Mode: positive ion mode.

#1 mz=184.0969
67.0544 (23, C5H7+), 81.0699 (70, C6H9+), 93.0699 (26, C7H9+ (C2H5NO3 lost)), 97.0648 (38, C6H9O+ (C3H5NO2 lost)), 111.0805 (22, C7H11O+ (C2H3NO2 lost)), 121.0649 (28, C8H9O+ (CH5NO2 lost)), 121.1012 (76), 123.0442 (20, C7H7O2+ (C2H7NO lost)), 123.1168 (26), 124.0758 (23, C7H10NO+ (C2H4O2 lost)), 125.0598 (263, C7H9O2+ (C2H5NO lost)), 139.0754 (373, C8H11O2+ (CH3NO lost)), 141.0546 (109, C7H9O3+ (C2H5N lost)), 142.0498 (41, C6H8NO3+ (C3H6 lost)), 142.0863 (36, C7H12NO2+ (C2H2O lost)), 149.0961 (19), 157.0860 (49, C8H13O3+ (HCN lost)), 165.0911 (19), 166.0860 (100, C9H12NO2+ (H2O lost)), 167.0703 (218, C9H11O3+ (NH3 lost)), 167.1065 (54), 184.0968 (999, C9H14NO3+ precursor)
-> Likely formula C9H13NO3 ([M+H]+, ion C9H14NO3+). It comes off at 6.4 min.
Chance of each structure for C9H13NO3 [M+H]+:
- 3-Aipta, CC(=O)C1=C(O)C(C(C)C)NC1=O (0.20)
- something else (0.80)

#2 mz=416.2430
81.0699 (217, C6H9+), 84.0444 (232, C4H6NO+), 85.0648 (218, C5H9O+), 102.0550 (212, C4H8NO2+), 119.0855 (207, C9H11+), 126.0550 (250, C6H8NO2+), 144.0655 (185, C6H10NO3+), 152.0342 (301, C7H6NO3+), 157.1012 (234, C12H13+), 159.1168 (999, C12H15+), 173.1325 (338, C13H17+), 182.0813 (155, C9H12NO3+), 187.1482 (154, C14H19+), 188.0554 (503, C7H10NO5+), 199.1483 (366, C15H19+), 200.0917 (153, C9H14NO4+), 217.1588 (330, C15H21O+), 227.1795 (224, C17H23+), 229.1951 (270, C17H25+), 370.2373 (218, C23H32NO3+ (CH2O2 lost)), 398.2298 (356), 416.2410 (370, C24H34NO5+ precursor)
-> Likely formula C24H33NO5 ([M+H]+, ion C24H34NO5+). It comes off at 6.4 min.

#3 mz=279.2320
67.0544 (686, C5H7+), 69.0700 (110, C5H9+), 81.0699 (999, C6H9+), 83.0855 (97, C6H11+), 93.0700 (141, C7H9+), 95.0856 (987, C7H11+), 107.0856 (143, C8H11+), 109.1012 (518, C8H13+), 121.1012 (139, C9H13+), 123.1168 (325, C9H15+), 131.0857 (73, C10H11+), 133.1014 (66, C10H13+), 135.1169 (110, C10H15+), 137.1326 (204, C10H17+), 149.0962 (74, C10H13O+), 149.1326 (82, C11H17+), 151.1481 (82, C11H19+), 173.1325 (106), 209.1536 (72, C13H21O2+ (C5H10 lost)), 243.2110 (72, C18H27+ (2 H2O lost)), 261.2215 (97, C18H29O+ (H2O lost)), 279.2317 (667, C18H31O2+ precursor)
-> The ion is C18H31O2+. Likely class: Fatty Acyls. It comes off at 6.5 min.

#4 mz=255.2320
55.0546 (319, C4H7+), 57.0702 (999, C4H9+), 69.0700 (835, C5H9+), 71.0856 (669, C5H11+), 81.0699 (606, C6H9+), 83.0856 (916, C6H11+), 85.1012 (372, C6H13+), 93.0700 (293, C7H9+), 95.0856 (654, C7H11+), 97.0649 (319, C6H9O+), 97.1013 (619, C7H13+), 107.0856 (393, C8H11+), 109.1012 (384, C8H13+), 111.0805 (296, C7H11O+), 121.1012 (536, C9H13+), 135.1169 (621, C10H15+), 139.1118 (317, C9H15O+), 149.1326 (518), 163.1481 (373), 214.2166 (442), 219.2109 (722, C16H27+ (2 H2O lost)), 237.2214 (432, C16H29O+ (H2O lost))
-> The ion is C16H31O2+. Likely class: Fatty Acyls. It comes off at 6.6 min.

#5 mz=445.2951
57.0702 (81, C4H9+), 69.0700 (81, C5H9+), 81.0700 (77, C6H9+), 95.0856 (72, C7H11+), 105.0700 (73, C8H9+), 109.0649 (183, C7H9O+), 119.0855 (77, C9H11+), 161.1325 (66, C12H17+), 165.0911 (498, C10H13O2+), 193.0862 (92, C11H13O3+), 211.0965 (510, C11H15O4+), 215.1795 (321, C16H23+), 285.1850 (64, C19H25O2+), 370.0374 (86), 381.0538 (69), 390.0718 (183), 399.2889 (118, C26H39O3+ (CH2O2 lost)), 409.2721 (242), 427.0579 (231), 427.2798 (183), 428.2788 (63), 445.2945 (999, C27H41O5+ precursor)
-> The ion is C27H41O5+. It comes off at 6.6 min.

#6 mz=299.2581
55.0546 (293, C4H7+), 57.0702 (259, C4H9+), 67.0544 (285, C5H7+), 69.0700 (810, C5H9+), 81.0699 (565, C6H9+), 83.0855 (882, C6H11+), 95.0855 (619, C7H11+), 97.1012 (999, C7H13+), 107.0856 (203, C8H11+), 109.1012 (401, C8H13+), 111.1168 (415, C8H15+), 121.1012 (305, C9H13+), 123.1168 (220, C9H15+), 133.1012 (227, C10H13+), 135.1169 (260, C10H15+), 147.1169 (199, C11H15+), 149.1326 (258, C11H17+), 161.1325 (197, C12H17+), 163.1481 (177, C12H19+), 245.2264 (326, C18H29+ (3 H2O lost)), 263.2370 (423, C18H31O+ (2 H2O lost)), 281.2474 (237, C18H33O2+ (H2O lost))
-> The ion is C18H35O3+. It comes off at 6.6 min.

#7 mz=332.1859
68.9972 (60, C3HO2+), 81.0699 (119, C6H9+), 84.0444 (138, C4H6NO+), 95.0856 (60, C7H11+), 102.0550 (185, C4H8NO2+), 107.0856 (133, C8H11+), 126.0187 (65, C5H4NO3+), 133.1012 (74, C10H13+), 135.1169 (68, C10H15+), 144.0656 (119, C6H10NO3+), 147.1169 (136, C11H15+), 152.0342 (385, C7H6NO3+), 161.1325 (114, C12H17+), 163.1481 (797, C12H19+), 170.0448 (247, C7H8NO4+), 188.0554 (741), 189.1274 (106, C13H17O+), 270.1490 (67, C17H20NO2+ (C2H6O2 lost)), 288.1598 (73, C17H22NO3+ (C2H4O lost)), 304.1906 (507, C18H26NO3+ (CO lost)), 314.1752 (162, C19H24NO3+ (H2O lost)), 332.1859 (999, C19H26NO4+ precursor)
-> The ion is C19H26NO4+. It comes off at 6.6 min.

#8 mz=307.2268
55.0546 (69, C4H7+), 67.0543 (115, C5H7+), 69.0700 (52, C5H9+), 79.0543 (115, C6H7+), 81.0335 (194, C5H5O+), 81.0699 (210, C6H9+), 83.0491 (61, C5H7O+), 83.0855 (177, C6H11+), 91.0542 (53, C7H7+), 93.0699 (75, C7H9+), 95.0491 (221, C6H7O+), 95.0855 (98, C7H11+), 105.0700 (67, C8H9+), 107.0855 (95, C8H11+), 109.0648 (580, C7H9O+), 119.0855 (53, C9H11+), 137.0597 (999, C8H9O2+), 138.0631 (38), 147.1167 (95, C11H15+), 165.1274 (588, C11H17O+), 275.2004 (191, C18H27O2+ (CH4O lost)), 307.2271 (522, C19H31O3+ precursor)
-> The ion is C19H31O3+. It comes off at 6.6 min.

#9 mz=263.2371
67.0544 (242, C5H7+), 69.0700 (71, C5H9+), 81.0699 (453, C6H9+), 83.0855 (84, C6H11+), 93.0699 (101, C7H9+), 95.0856 (483, C7H11+), 97.1012 (87, C7H13+), 107.0855 (102, C8H11+), 109.1012 (314, C8H13+), 119.0856 (81, C9H11+), 121.1012 (174, C9H13+), 123.1169 (163, C9H15+), 124.0394 (143), 133.1013 (122, C10H13+), 135.1169 (149, C10H15+), 147.1169 (96, C11H15+), 149.1326 (142, C11H17+), 161.1325 (95, C12H17+), 163.1482 (100, C12H19+), 175.1482 (75, C13H19+ (C5H12O lost)), 245.2264 (387, C18H29+ (H2O lost)), 263.2369 (999, C18H31O+ precursor)
-> The ion is C18H31O+. Likely class: Fatty Acyls. It comes off at 6.6 min.

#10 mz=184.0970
67.0544 (23, C5H7+), 72.0808 (18, C4H10N+), 81.0699 (80, C6H9+), 93.0699 (28, C7H9+ (C2H5NO3 lost)), 97.0648 (36, C6H9O+ (C3H5NO2 lost)), 111.0805 (24, C7H11O+ (C2H3NO2 lost)), 121.0648 (31, C8H9O+ (CH5NO2 lost)), 121.1012 (80), 123.1169 (29), 124.0758 (21, C7H10NO+ (C2H4O2 lost)), 125.0598 (273, C7H9O2+ (C2H5NO lost)), 139.0754 (353, C8H11O2+ (CH3NO lost)), 140.0789 (20), 141.0546 (95, C7H9O3+ (C2H5N lost)), 142.0498 (40, C6H8NO3+ (C3H6 lost)), 142.0863 (36, C7H12NO2+ (C2H2O lost)), 149.0961 (20), 157.0860 (51, C8H13O3+ (HCN lost)), 166.0861 (89, C9H12NO2+ (H2O lost)), 167.0703 (213, C9H11O3+ (NH3 lost)), 167.1067 (61), 184.0968 (999, C9H14NO3+ precursor)
-> Likely formula C9H13NO3 ([M+H]+, ion C9H14NO3+). It comes off at 6.6 min.
Chance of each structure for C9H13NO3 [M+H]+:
- 3-Aipta, CC(=O)C1=C(O)C(C(C)C)NC1=O (0.20)
- something else (0.80)

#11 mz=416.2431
81.0699 (300, C6H9+), 84.0444 (288, C4H6NO+), 102.0550 (300, C4H8NO2+), 105.0700 (258, C8H9+), 119.0856 (246, C9H11+), 126.0550 (240, C6H8NO2+), 152.0343 (375, C7H6NO3+), 157.1012 (250, C12H13+), 159.1169 (999, C12H15+), 161.1325 (252, C12H17+), 170.0447 (234, C7H8NO4+), 173.1325 (476, C13H17+), 188.0554 (813, C7H10NO5+), 199.1481 (386, C15H19+), 200.0919 (247, C9H14NO4+), 217.1587 (287, C15H21O+), 227.1795 (291, C17H23+), 229.1951 (785, C17H25+), 271.2057 (248, C19H27O+), 370.2374 (324, C23H32NO3+ (CH2O2 lost)), 398.2308 (388), 416.2414 (387, C24H34NO5+ precursor)
-> Likely formula C24H33NO5 ([M+H]+, ion C24H34NO5+). It comes off at 6.6 min.

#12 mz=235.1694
57.0702 (114, C4H9+), 93.0699 (15, C7H9+), 107.0856 (11, C8H11+), 121.1012 (8, C9H13+), 123.0441 (7), 133.1012 (6), 161.0961 (8, C11H13O+ (C4H10O lost)), 174.0674 (5), 175.0755 (16), 179.1068 (173, C11H15O2+ (C4H8 lost)), 180.1099 (13), 185.0601 (8), 189.0910 (16), 191.0703 (10), 217.0860 (45), 235.1693 (999, C15H23O2+ precursor)
-> Likely formula C15H22O2 ([M+H]+, ion C15H23O2+). It comes off at 6.7 min.
Chance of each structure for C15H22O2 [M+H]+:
- 3,5-Ditert-butyl-4-hydroxybenzaldehyde, CC(C)(C)c1cc(C=O)cc(C(C)(C)C)c1O (0.38)
- 3,5-Di-tert-butylsalicylaldehyde, CC(C)(C)c1cc(C=O)c(O)c(C(C)(C)C)c1 (0.19)
- 3,5-Di-tert-butylbenzoic acid, CC(C)(C)c1cc(C(=O)O)cc(C(C)(C)C)c1 (0.04)
- something else (0.39)

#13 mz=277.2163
67.0544 (237, C5H7+), 69.0700 (128, C5H9+), 71.0856 (403, C5H11+), 79.0543 (317, C6H7+), 81.0699 (429, C6H9+), 91.0543 (128, C7H7+), 93.0699 (636, C7H9+), 95.0856 (343, C7H11+), 99.0805 (304, C6H11O+), 105.0700 (147, C8H9+), 107.0856 (498, C8H11+), 109.1013 (123, C8H13+), 119.0856 (151, C9H11+), 121.1012 (508, C9H13+), 133.1013 (128, C10H13+), 135.1169 (663, C10H15+), 149.1326 (232, C11H17+), 151.1118 (144, C10H15O+), 161.1325 (132, C12H17+), 179.1431 (733, C12H19O+ (C6H10O lost)), 235.1694 (198, C15H23O2+ (C3H6 lost)), 277.2162 (999, C18H29O2+ precursor)
-> The ion is C18H29O2+. May be an in-source fragment. It comes off at 6.7 min.

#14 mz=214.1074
57.0702 (102, C4H9+), 85.0648 (66, C5H9O+), 86.0965 (64, C5H12N+), 172.0969 (999, C8H14NO3+ (C2H2O lost)), 173.1002 (44), 196.0970 (42, C10H14NO3+ (H2O lost)), 214.1076 (281, C10H16NO4+ precursor)
-> The ion is C10H16NO4+. It comes off at 6.7 min.

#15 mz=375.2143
69.0700 (67, C5H9+), 81.0700 (48, C6H9+), 83.0856 (35), 95.0856 (38), 107.0857 (31), 109.0649 (62, C7H9O+), 109.1012 (50, C8H13+), 137.0598 (129, C8H9O2+), 165.1274 (58, C11H17O+), 189.1640 (31), 249.1643 (32), 293.2124 (68), 315.1930 (981, C18H28NaO3+ (C2H4O2 lost)), 316.1964 (132), 333.1443 (39), 334.1484 (82), 375.2140 (999, C20H32NaO5+ precursor)
-> Likely formula C20H32O5 ([M+Na]+, ion C20H32NaO5+). It comes off at 6.7 min.
Chance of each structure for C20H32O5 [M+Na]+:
- CC(=O)OC1C(O)C2C(C)(C)CCCC2(C)C2C(=O)CC(C)OC12C (0.10)
- 4-O-acetyl hygrophorone C12, CCCCCCCCCCCCC(=O)C1(O)C(=O)C=CC1OC(C)=O (0.05)
- something else (0.85)

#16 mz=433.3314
85.0648 (80, C5H9O+), 113.0597 (84, C6H9O2+), 119.0856 (263, C9H11+), 121.1012 (45, C9H13+), 145.1012 (38), 147.1169 (83, C11H15+), 159.1171 (68, C12H15+), 161.1326 (106, C12H17+), 173.1328 (44, C13H17+), 253.1956 (47), 254.1987 (85), 255.2109 (691, C19H27+), 256.2142 (100), 271.2059 (97, C19H27O+), 272.2092 (191), 273.2215 (999, C19H29O+), 274.2249 (142), 357.2785 (92, C24H37O2+ (C3H8O2 lost)), 414.3077 (99), 415.3205 (417, C27H43O3+ (H2O lost)), 416.3238 (84), 433.3316 (313, C27H45O4+ precursor)
-> Likely formula C27H44O4 ([M+H]+, ion C27H45O4+). It comes off at 6.7 min.

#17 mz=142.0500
55.0182 (51, C3H3O+ (C3H5NO2 lost)), 55.0546 (20, C4H7+ (C2HNO3 lost)), 69.0336 (14, C4H5O+ (C2H3NO2 lost)), 71.0492 (18, C4H7O+ (C2HNO2 lost)), 72.0446 (29, C3H6NO+ (C3H2O2 lost)), 74.0601 (17), 81.0701 (28), 83.0128 (15, C4H3O2+ (C2H5NO lost)), 83.0492 (17, C5H7O+ (CHNO2 lost)), 83.0856 (18), 84.0809 (24), 96.0444 (38, C5H6NO+ (CH2O2 lost)), 97.0285 (105, C5H5O2+ (CH3NO lost)), 97.0649 (41), 100.0394 (167, C4H6NO2+ (C2H2O lost)), 112.0869 (16), 114.0915 (20), 115.0391 (142, C5H7O3+ (HCN lost)), 124.0395 (69, C6H6NO2+ (H2O lost)), 125.0234 (214, C6H5O3+ (NH3 lost)), 125.0599 (16), 142.0500 (999, C6H8NO3+ precursor)
-> The ion is C6H8NO3+. It comes off at 6.7 min.

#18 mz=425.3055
69.0700 (176, C5H9+), 71.0493 (440, C4H7O+), 71.0856 (101, C5H11+), 81.0700 (318, C6H9+), 83.0856 (136, C6H11+), 95.0856 (170, C7H11+), 107.0855 (140, C8H11+), 109.1013 (104, C8H13+), 123.1169 (107, C9H15+), 173.0963 (235, C12H13O+), 177.0523 (82), 243.1381 (106, C16H19O2+), 267.1746 (181, C19H23O+), 285.1849 (92, C19H25O2+), 315.0892 (225), 327.0887 (137), 365.2082 (108), 383.0788 (136), 398.1020 (87), 407.2963 (213), 411.0738 (90), 425.3066 (999, C28H41O3+ precursor)
-> Tentative composition C28H41O3+. It comes off at 6.7 min.

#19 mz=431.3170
85.0648 (70, C5H9O+), 113.0597 (77, C6H9O2+), 161.1324 (256, C12H17+), 170.1174 (39), 182.1176 (33), 214.1073 (115), 253.1951 (86, C19H25+), 271.2057 (999, C19H27O+), 272.2090 (127), 355.2625 (80, C24H35O2+ (C3H8O2 lost)), 412.2847 (79), 413.3046 (289, C27H41O3+ (H2O lost)), 414.3081 (56), 431.3151 (126, C27H43O4+ precursor)
-> Likely formula C27H42O4 ([M+H]+, ion C27H43O4+). Likely class: Steroids and steroid derivatives. It comes off at 6.8 min.

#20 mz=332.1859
81.0699 (303, C6H9+), 95.0492 (313, C6H7O+), 95.0855 (234, C7H11+), 102.0550 (187, C4H8NO2+), 107.0856 (282, C8H11+), 109.1012 (727, C8H13+), 119.0856 (187, C9H11+), 121.1012 (263, C9H13+), 123.0441 (310, C7H7O2+), 135.1169 (310, C10H15+), 141.0547 (320, C7H9O3+), 147.1169 (195, C11H15+), 152.0342 (422, C7H6NO3+), 163.1482 (787, C12H19+), 170.0448 (211, C7H8NO4+), 188.0555 (727), 189.1638 (177, C14H21+), 191.1796 (276, C14H23+), 295.2056 (194), 304.1906 (479, C18H26NO3+ (CO lost)), 313.2160 (293), 332.1862 (999, C19H26NO4+ precursor)
-> The ion is C19H26NO4+. It comes off at 6.8 min.

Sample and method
Organism: Alternaria
MS platform: Q Exactive
Study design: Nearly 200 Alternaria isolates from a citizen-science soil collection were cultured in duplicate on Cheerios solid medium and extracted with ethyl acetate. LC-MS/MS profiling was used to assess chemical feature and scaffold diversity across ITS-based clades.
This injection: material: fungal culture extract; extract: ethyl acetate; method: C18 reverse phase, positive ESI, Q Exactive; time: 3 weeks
Study: Chemical and Genetic Fungal Diversity
